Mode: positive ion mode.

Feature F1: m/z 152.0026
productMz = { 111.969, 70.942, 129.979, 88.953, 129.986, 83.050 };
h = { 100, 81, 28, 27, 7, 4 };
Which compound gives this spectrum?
Unknown. tR 0.3 min.

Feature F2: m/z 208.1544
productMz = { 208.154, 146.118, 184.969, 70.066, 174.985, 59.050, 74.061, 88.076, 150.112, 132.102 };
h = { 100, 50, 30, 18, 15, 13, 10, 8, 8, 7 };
label = ["precursor", "C7H16NO2+ (C2H6O2 lost)", "", "C4H8N+", "", "C3H7O+", "C3H8NO+", "C4H10NO+", "C6H16NO3+ (C3H6O lost)", "C6H14NO2+ (C3H8O2 lost)"]
What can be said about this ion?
Ion formula C9H22NO4+; adduct and structure open. tR 0.5 min.
Chance of each structure for C9H22NO4 [M]+: tris(2-hydroxyethyl)-(2-hydroxypropyl)azanium, CC(O)C[N+](CCO)(CCO)CCO 0.19; not listed 0.81

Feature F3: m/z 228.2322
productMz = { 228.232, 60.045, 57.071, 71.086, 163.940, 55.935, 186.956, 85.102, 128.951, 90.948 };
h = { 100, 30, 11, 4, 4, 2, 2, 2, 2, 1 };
label = ["precursor", "C2H6NO+", "C4H9+", "C5H11+", "", "", "", "C6H13+", "", ""]
What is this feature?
C14H30NO+; most likely C14H29NO as [M+H]+. No structure assigned. tR 0.6 min.
Chance of each structure for C14H29NO [M+H]+: N-dodecylacetamide, CCCCCCCCCCCCNC(C)=O 0.48; not listed 0.52

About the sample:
Mass spectrometer: Q Exactive
Study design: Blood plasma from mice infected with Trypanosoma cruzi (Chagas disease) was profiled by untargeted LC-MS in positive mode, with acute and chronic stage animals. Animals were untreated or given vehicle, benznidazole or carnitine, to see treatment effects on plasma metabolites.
Run details: run type: blank; method: polar C18, positive mode, Q Exactive
Dataset: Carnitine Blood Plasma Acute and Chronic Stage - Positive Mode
